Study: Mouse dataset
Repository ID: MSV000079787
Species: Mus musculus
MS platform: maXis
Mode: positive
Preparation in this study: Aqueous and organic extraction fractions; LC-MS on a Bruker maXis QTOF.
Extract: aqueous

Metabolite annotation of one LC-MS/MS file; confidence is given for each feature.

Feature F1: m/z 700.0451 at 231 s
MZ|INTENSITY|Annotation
129.101|100|
155.083|53|
173.128|43|C8H17N2O2+
204.138|37|
110.071|32|
215.139|31|C10H19N2O3+
187.106|30|
693.721|28|
147.112|27|C6H15N2O2+
445.317|27|
200.103|27|
484.287|26|
172.107|24|C7H14N3O2+
175.117|24|
283.141|24|
694.370|24|
199.103|23|
187.071|23|
Annotation: C19H22F3N3O20P+ fits the precursor and fragments; [M+H]+ of C19H21F3N3O20P. Structure not assigned.

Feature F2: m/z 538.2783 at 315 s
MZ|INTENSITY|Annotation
148.003|100|
411.249|27|
502.258|25|
520.268|15|C26H43NNaO6S+ (H2O lost)
538.274|13|C26H45NNaO7S+ (precursor)
536.259|12|
412.255|11|
518.241|10|
484.245|9|
503.258|7|
395.252|6|
413.266|6|
500.242|6|
149.007|5|
521.269|5|
519.246|4|
150.003|4|
126.020|4|
Annotation: Tentative: Taurocholic acid (C26H45NO7S, [M+Na]+), C1CC(O)CC2CC(O)C3C(CC(O)C4(C)C(C(C)CCC(=O)NCCS(=O)(=O)O)CCC34)C12C, or a close isomer. Alternative with the same formula: taurohyocholic acid (CC(CCC(=O)NCCS(=O)(=O)O)C1CCC2C3C(O)C(O)C4CC(O)CCC4(C)C3CCC12C).

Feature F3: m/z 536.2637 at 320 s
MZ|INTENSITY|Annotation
148.003|100|
411.249|50|
536.259|24|C26H43NNaO7S+ (precursor)
502.257|21|
518.251|18|C26H41NNaO6S+ (H2O lost)
393.238|17|
520.263|16|
500.242|12|
412.254|11|
395.255|10|
413.261|10|C24H38NaO4+
126.023|9|
519.254|8|
480.271|6|C24H43NNaO5S+ (C2O2 lost)
534.214|6|
503.267|5|
521.258|5|
484.253|5|
Annotation: Composition C26H43NNaO7S+; not identified further. Likely class: Steroids and steroid derivatives. (p = 0.99)

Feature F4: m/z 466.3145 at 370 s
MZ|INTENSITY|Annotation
337.252|100|C24H33O+
412.283|92|C26H38NO3+ (3 H2O lost)
199.147|38|C15H19+
211.147|30|C16H19+
319.245|26|C17H35O5+
413.288|26|
227.140|26|C16H19O+
213.164|25|
295.205|22|
225.160|21|
320.253|20|
161.130|20|
338.251|19|C16H36NO6+
209.130|19|C16H17+
158.079|18|
157.103|17|
255.175|17|C18H23O+
185.134|16|
Annotation: Composition C26H44NO6+; not identified further. Likely class: Steroids and steroid derivatives. (p = 1.00)

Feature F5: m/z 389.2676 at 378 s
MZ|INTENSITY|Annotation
353.248|100|C24H33O2+ (2 H2O lost)
335.237|63|C24H31O+ (3 H2O lost)
245.153|40|C16H21O2+
159.115|37|C12H15+
133.101|35|C10H13+
227.141|33|C16H19O+
317.225|31|C24H29+ (H8O4 lost)
175.110|29|C12H15O+
145.100|27|C11H13+
225.164|25|C17H21+
259.170|23|
185.131|23|C14H17+
135.112|22|
149.021|21|C8H5O3+
211.147|21|C16H19+
199.146|21|C15H19+
209.130|21|C16H17+
119.083|20|
Annotation: Composition C24H37O4+; not identified further. Likely class: Steroids and steroid derivatives. (p = 0.97)
